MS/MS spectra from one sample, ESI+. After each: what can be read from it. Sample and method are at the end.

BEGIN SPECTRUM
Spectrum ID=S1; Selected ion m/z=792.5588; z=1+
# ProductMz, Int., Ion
125.0005, 3, 
184.0727, 100, 
185.0752, 12, 
186.0769, 3, 
265.2458, 4, 
341.2979, 2, 
603.5381, 3, 
604.5330, 4, 
605.5496, 12, C39H73O4+
606.5486, 8, 
607.5590, 3, 
649.5209, 3, 
651.5359, 9, C43H71O4+
652.5364, 4, 
653.5438, 6, 
654.5462, 3, 
655.5671, 6, C43H75O4+
788.6123, 3, 
789.6089, 5, 
790.6194, 3, 
END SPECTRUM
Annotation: Composition C45H79NO8P+; not identified further. Estimated probability 0.97. It comes off at 14.1 min.

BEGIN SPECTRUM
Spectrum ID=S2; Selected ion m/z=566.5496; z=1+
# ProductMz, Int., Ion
121.1058, 3, 
130.1226, 3, 
239.2581, 2, 
252.2689, 6, C17H34N+
253.2701, 11, 
262.2530, 3, 
263.2525, 2, 
264.2671, 100, C18H34N+
265.2695, 15, 
280.2515, 2, 
282.2756, 13, 
283.2803, 6, 
284.2940, 2, 
299.2926, 4, 
300.2932, 2, 
308.2971, 3, 
310.3079, 2, 
322.1334, 2, 
328.3244, 3, 
518.5289, 3, 
519.5169, 2, 
530.5222, 3, 
548.5405, 4, C36H70NO2+
549.5340, 3, 
550.5539, 2, 
563.4310, 2, 
564.3951, 3, 
END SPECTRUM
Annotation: Fragments are those of a ceramide. Mass fits Cer 18:1;O2/18:0, C36H71NO3, as [M+H]+. Double-bond positions are not determined. It comes off at 14.2 min.

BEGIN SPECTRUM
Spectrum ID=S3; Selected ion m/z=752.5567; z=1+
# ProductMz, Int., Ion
105.0687, 16, C8H9+
107.0883, 16, 
119.0851, 27, C9H11+
121.1013, 14, C9H13+
123.1204, 15, 
129.0555, 15, C6H9O3+
161.0924, 17, 
164.0043, 21, 
184.0733, 54, 
185.0770, 15, 
185.1361, 13, 
203.1769, 16, 
263.2717, 14, C19H35+
294.3207, 13, 
307.2961, 22, 
312.3239, 12, C20H42NO+
332.2981, 13, 
361.2711, 100, C23H37O3+
362.2708, 14, C22H36NO3+
363.2870, 65, C23H39O3+
364.2616, 27, 
364.2892, 17, 
365.3092, 13, C26H39N+•
387.2865, 31, C25H39O3+
389.3035, 32, C25H41O3+
390.2681, 20, 
390.3101, 12, C21H45NO3P+
391.3250, 15, C28H41N+•
392.2951, 34, C27H38NO+
467.3349, 13, 
609.5253, 15, 
611.5342, 26, 
612.5599, 11, 
613.5511, 25, C41H73O3+
707.5015, 11, C41H72O7P+
752.5560, 11, C43H79NO7P+ (precursor)
END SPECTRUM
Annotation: Composition C43H79NO7P+; not identified further. Class: Glycerophospholipids. Estimated probability 0.98. It comes off at 14.3 min.

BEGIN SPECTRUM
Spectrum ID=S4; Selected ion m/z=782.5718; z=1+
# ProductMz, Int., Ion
95.0850, 6, C7H11+
119.0818, 4, 
124.9996, 7, 
146.9812, 48, C2H5NaO4P+
147.9850, 5, 
164.0093, 4, 
184.0735, 100, 
185.0744, 8, 
208.0035, 6, 
247.2352, 4, 
265.2506, 4, 
361.2635, 4, 
389.3007, 6, C23H42NaO3+
441.2340, 5, C21H39NaO6P+
575.4968, 5, 
577.5155, 18, 
578.5121, 4, 
597.4825, 5, 
598.5021, 6, 
599.5007, 27, 
600.4968, 17, C36H67NNaO4+
601.5154, 5, 
639.5716, 4, 
641.5936, 6, 
642.6067, 5, 
643.6028, 6, 
721.4736, 11, 
722.4710, 6, 
722.5461, 5, 
723.4935, 17, C39H73NaO8P+
724.4898, 6, C38H72NNaO8P+
725.4891, 6, 
725.5488, 4, 
739.5639, 5, C41H81NaO7P+
780.5583, 10, 
782.5638, 41, 
END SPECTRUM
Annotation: Composition C42H82NNaO8P+; not identified further. Class: Glycerophospholipids. Estimated probability 1.00. It comes off at 16.3 min.

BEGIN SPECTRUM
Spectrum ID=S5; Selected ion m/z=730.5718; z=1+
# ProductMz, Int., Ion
97.1027, 7, 
104.1084, 4, 
133.1000, 4, 
136.1123, 5, C9H14N+
137.1369, 4, 
149.1373, 6, 
153.1254, 3, 
155.0127, 6, 
184.0731, 100, 
186.0214, 4, 
279.2623, 6, 
284.2949, 5, C18H38NO+
292.3574, 4, 
294.3141, 4, 
305.2960, 4, 
306.2801, 3, 
306.3227, 4, 
307.2986, 10, C21H39O+
311.2487, 5, 
312.2606, 6, 
333.8769, 4, 
335.3474, 4, 
339.2882, 46, C21H39O3+
340.2896, 13, 
364.2561, 7, 
365.2654, 5, C22H37O4+
367.3190, 20, C23H43O3+
368.3222, 5, 
392.2940, 8, 
397.2776, 6, 
418.3150, 4, 
530.5225, 4, 
589.5526, 13, C39H73O3+
590.5577, 6, 
591.5620, 6, 
687.4306, 4, 
END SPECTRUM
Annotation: Composition C41H81NO7P+; not identified further. Estimated probability 0.96. It comes off at 16.2 min.

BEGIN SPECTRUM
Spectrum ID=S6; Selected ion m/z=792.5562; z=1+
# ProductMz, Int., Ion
111.1146, 3, 
120.9767, 3, 
125.0026, 4, 
131.0848, 3, 
164.1047, 4, 
184.0733, 100, 
184.1261, 3, 
185.0752, 11, 
186.0782, 5, 
212.1541, 3, 
265.2474, 4, 
267.2656, 3, 
310.2748, 3, 
339.2777, 7, 
352.2852, 7, C21H38NO3+
362.2770, 3, 
482.3136, 3, 
494.3286, 3, 
535.3464, 3, 
605.5440, 10, 
606.5500, 7, 
607.5364, 5, 
613.5441, 3, 
629.5504, 4, 
648.5981, 3, 
649.4982, 3, 
650.5084, 3, 
651.5249, 13, 
652.5386, 7, 
653.5322, 6, 
654.5463, 4, 
655.5619, 4, 
735.5460, 4, 
782.6033, 3, 
789.6176, 9, 
790.5253, 3, 
END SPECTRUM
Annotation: Composition C45H79NO8P+; not identified further. Class: Glycerophospholipids. Estimated probability 0.97. It comes off at 14.3 min.

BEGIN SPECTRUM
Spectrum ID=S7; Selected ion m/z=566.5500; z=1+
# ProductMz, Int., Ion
252.2683, 17, C17H34N+
253.2755, 3, 
262.2511, 5, C18H32N+
264.1248, 2, 
264.2681, 100, C18H34N+
265.2706, 23, 
266.2733, 5, 
282.2773, 20, C18H36NO+
283.2839, 3, 
292.3010, 4, 
530.5267, 2, 
531.5338, 3, 
548.5408, 8, C36H70NO2+
549.5408, 3, 
END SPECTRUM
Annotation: Level 3: Cer 18:1;O2/18:0 | C36H71NO3 | [M+H]+. It comes off at 14.1 min.

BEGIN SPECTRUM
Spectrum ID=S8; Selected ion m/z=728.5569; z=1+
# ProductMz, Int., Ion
95.0859, 6, C7H11+
97.1003, 5, C7H13+
107.0854, 4, 
111.1142, 3, 
135.1164, 6, C10H15+
155.0130, 4, 
165.1612, 4, 
167.1449, 5, 
184.0727, 71, 
265.2465, 9, 
279.2657, 11, C19H35O+
292.2991, 4, 
294.3129, 4, C20H40N+
305.2808, 5, C21H37O+
306.2849, 3, 
307.2966, 4, C21H39O+
308.2933, 3, 
311.2578, 4, C19H35O3+
334.3117, 4, 
337.2711, 24, C21H37O3+
339.2879, 100, C21H39O3+
340.2926, 20, 
362.2783, 4, 
363.2893, 13, C23H39O3+
364.2609, 11, 
365.3035, 33, C23H41O3+
366.3094, 12, 
367.3150, 7, 
390.2740, 21, C20H41NO4P+
392.2864, 9, 
464.3154, 3, 
587.5386, 19, C39H71O3+
588.5403, 6, 
589.5491, 24, 
590.5577, 9, 
591.5432, 8, C35H76O4P+
END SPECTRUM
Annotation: Composition C41H79NO7P+; not identified further. Class: Glycerophospholipids. Estimated probability 0.98. It comes off at 14.0 min.

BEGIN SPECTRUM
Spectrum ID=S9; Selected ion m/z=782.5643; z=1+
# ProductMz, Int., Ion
109.1013, 4, 
124.9971, 6, 
135.1204, 4, 
146.9808, 70, C2H5NaO4P+
164.0065, 3, 
164.9922, 4, 
184.0728, 100, 
185.0785, 7, 
361.2765, 4, 
362.2742, 4, 
575.5000, 5, 
576.4955, 5, 
577.5131, 17, 
578.5212, 5, 
579.5216, 4, 
580.5659, 3, 
597.4769, 8, 
598.4883, 7, C33H70NNaO4P+
598.5402, 5, 
599.4995, 26, 
600.5047, 13, C33H72NNaO4P+
601.5091, 9, 
602.5007, 5, 
617.5784, 6, 
641.5814, 4, 
642.5931, 6, C39H81NO3P+
721.4686, 16, 
722.4900, 5, 
722.5429, 7, C40H78NNaO6P+
723.4918, 27, C39H73NaO8P+
724.4949, 10, 
724.5622, 5, 
725.5113, 4, C39H75NaO8P+
739.5656, 5, C41H81NaO7P+
780.5477, 15, 
782.5632, 40, C42H82NNaO8P+ (precursor)
END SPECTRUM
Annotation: Composition C42H82NNaO8P+; not identified further. Class: Glycerophospholipids. Estimated probability 1.00. It comes off at 16.3 min.

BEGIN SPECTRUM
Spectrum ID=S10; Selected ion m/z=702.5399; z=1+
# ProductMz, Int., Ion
45.0283, 7, 
104.1062, 9, C5H14NO+
109.1017, 15, C8H13+
111.1155, 5, C8H15+
121.1005, 5, C9H13+
149.1331, 7, C11H17+
180.0432, 6, 
183.0365, 6, 
184.0713, 22, 
239.2263, 5, 
257.2482, 6, C16H33O2+
265.2545, 8, 
266.2762, 11, 
279.2690, 13, C19H35O+
280.2740, 12, 
282.2751, 6, 
311.2539, 7, 
313.2727, 19, C19H37O3+
339.2881, 100, C21H39O3+
340.2948, 13, 
341.2978, 16, 
364.2612, 14, 
365.2640, 6, 
390.2753, 10, C20H41NO4P+
391.1091, 5, 
392.2866, 5, 
393.2966, 6, C24H41O4+
438.3013, 10, 
540.2012, 5, 
561.5164, 17, 
562.5162, 5, C36H68NO3+
563.5402, 18, C37H71O3+
564.5425, 6, 
565.3929, 5, 
601.5155, 5, C39H69O4+
699.9604, 8, 
END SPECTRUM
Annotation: Composition C39H77NO7P+; not identified further. Estimated probability 0.97. It comes off at 14.4 min.

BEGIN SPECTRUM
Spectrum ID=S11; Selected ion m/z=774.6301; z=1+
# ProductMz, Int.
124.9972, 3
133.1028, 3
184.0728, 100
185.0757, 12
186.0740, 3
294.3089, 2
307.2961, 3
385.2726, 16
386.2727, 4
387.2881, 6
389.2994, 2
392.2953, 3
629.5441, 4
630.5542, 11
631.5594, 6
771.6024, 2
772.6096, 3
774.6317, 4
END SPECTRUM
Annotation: C44H88NO7P, [M+H]+: PC O-36:1 or an isomer (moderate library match). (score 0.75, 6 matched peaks). It comes off at 13.9 min.

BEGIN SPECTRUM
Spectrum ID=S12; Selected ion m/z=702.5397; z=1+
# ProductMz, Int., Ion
95.0843, 9, C7H11+
97.1005, 5, C7H13+
107.0860, 8, C8H11+
109.1028, 9, 
111.1192, 5, 
121.1058, 6, 
151.1468, 5, C11H19+
155.0126, 6, 
157.1059, 5, 
184.0712, 22, 
198.0529, 5, C5H13NO5P+
265.2490, 7, 
266.2825, 11, C18H36N+
279.2629, 21, 
307.2989, 11, C21H39O+
311.2555, 6, C19H35O3+
312.2560, 9, 
313.2711, 17, C19H37O3+
314.2758, 5, 
318.0812, 7, 
337.2658, 12, 
338.2763, 7, 
339.2867, 100, C21H39O3+
340.2919, 27, 
341.2902, 12, 
364.2606, 18, 
438.2920, 7, 
464.3064, 7, 
559.5218, 5, C34H72O3P+
561.5242, 14, C37H69O3+
563.5393, 25, C37H71O3+
564.5519, 10, 
565.5471, 5, 
577.5165, 9, C37H69O4+
626.4529, 5, 
700.5618, 6, 
END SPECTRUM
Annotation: Composition C39H77NO7P+; not identified further. Estimated probability 0.98. It comes off at 14.3 min.

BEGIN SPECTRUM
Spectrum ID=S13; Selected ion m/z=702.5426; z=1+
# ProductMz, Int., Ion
109.1014, 3, 
121.1008, 6, C9H13+
135.1161, 5, C10H15+
149.1325, 6, C11H17+
184.0727, 21, 
239.2391, 3, 
265.2523, 3, 
266.2838, 7, C18H36N+
279.2671, 10, C19H35O+
280.2691, 3, 
282.2814, 2, 
308.2937, 2, 
311.2563, 5, C19H35O3+
313.2730, 16, C19H37O3+
314.2762, 4, 
337.2734, 2, 
339.2890, 100, C21H39O3+
340.2917, 20, 
341.2943, 3, 
364.2601, 17, 
365.2632, 3, 
390.2776, 4, 
561.5253, 8, C37H69O3+
562.5239, 6, 
563.5372, 9, C37H71O3+
564.5436, 3, 
END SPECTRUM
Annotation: Composition C39H77NO7P+; not identified further. Class: Glycerophospholipids. Estimated probability 1.00. It comes off at 13.8 min.

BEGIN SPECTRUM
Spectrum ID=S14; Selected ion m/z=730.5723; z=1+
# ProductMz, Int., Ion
95.0861, 7, C7H11+
107.0851, 5, C8H11+
109.1057, 5, 
135.1199, 5, 
137.1089, 5, 
137.1313, 5, C10H17+
149.1373, 5, 
151.1523, 6, 
155.0120, 8, 
165.1236, 5, 
184.0723, 100, 
247.2384, 9, 
265.2809, 5, 
267.2912, 5, 
307.0964, 5, 
308.2971, 7, 
310.3099, 5, C20H40NO+
338.2802, 14, C17H41NO3P+
339.2861, 54, C21H39O3+
340.2896, 20, 
342.3003, 6, C20H40NO3+
364.2671, 9, 
365.3024, 22, C23H41O3+
366.3146, 15, 
367.0492, 5, 
367.3136, 15, 
390.2762, 6, 
392.2920, 9, 
426.2989, 6, C20H45NO6P+
435.3165, 6, 
466.3245, 7, 
576.8655, 5, 
587.5317, 10, 
588.5443, 6, C35H75NO3P+
589.5506, 15, C39H73O3+
727.4773, 8, 
END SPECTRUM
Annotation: Composition C41H81NO7P+; not identified further. Estimated probability 0.98. It comes off at 14.4 min.

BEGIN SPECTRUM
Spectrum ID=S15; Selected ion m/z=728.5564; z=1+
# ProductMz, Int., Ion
93.0707, 5, C7H9+
97.0647, 5, C6H9O+
107.0850, 4, C8H11+
109.1004, 5, C8H13+
111.1173, 5, C8H15+
121.0997, 4, C9H13+
133.1016, 4, 
135.1175, 6, C10H15+
149.1341, 4, 
184.0734, 56, 
247.2442, 5, 
265.2564, 7, 
266.2831, 5, C18H36N+
279.2691, 4, C19H35O+
292.3016, 5, C20H38N+
305.2827, 10, C21H37O+
307.2944, 8, 
337.2728, 14, C21H37O3+
338.2743, 5, 
339.2879, 100, C21H39O3+
340.2918, 25, 
361.2662, 5, 
362.2865, 5, 
363.2915, 10, 
364.2604, 7, 
365.3027, 27, C23H41O3+
366.3097, 7, C19H45NO3P+
367.3211, 5, C23H43O3+
390.2758, 20, 
391.2664, 6, 
392.2937, 6, 
585.5240, 5, C39H69O3+
587.5366, 13, C39H71O3+
588.5452, 10, C35H75NO3P+
589.5505, 24, 
591.5414, 5, 
END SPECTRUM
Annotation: Composition C41H79NO7P+; not identified further. Estimated probability 0.98. It comes off at 14.1 min.

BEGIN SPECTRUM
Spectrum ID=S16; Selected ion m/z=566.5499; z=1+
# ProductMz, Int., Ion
64.9986, 4, 
77.9109, 4, 
95.0853, 3, 
107.0909, 4, 
109.1055, 3, 
121.1015, 5, C9H13+
123.1160, 4, 
153.9710, 5, 
169.1631, 4, 
185.0481, 4, 
193.1888, 4, 
197.8038, 3, 
236.2283, 5, 
252.2695, 13, C17H34N+
253.2690, 7, 
262.2488, 4, 
264.2676, 100, C18H34N+
264.8045, 3, 
265.2717, 32, 
266.2813, 3, 
281.2686, 4, 
282.0469, 4, 
282.2785, 33, C18H36NO+
283.2776, 9, 
284.2924, 9, C18H38NO+
285.3084, 4, 
292.2999, 4, C20H38N+
300.2838, 6, 
308.2976, 4, 
309.3290, 4, 
310.3126, 4, 
466.7327, 3, 
530.5235, 6, 
548.5413, 13, C36H70NO2+
550.5618, 4, 
564.5040, 3, 
END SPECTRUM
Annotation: Fragments are those of a ceramide. Mass fits Cer 18:1;O2/18:0, C36H71NO3, as [M+H]+. Double-bond positions are not determined. It comes off at 14.2 min.

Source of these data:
Sample origin: Mus musculus
MS platform: maXis
Preparation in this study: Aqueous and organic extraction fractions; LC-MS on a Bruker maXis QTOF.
Sample: extract: aqueous
Study: Mouse dataset
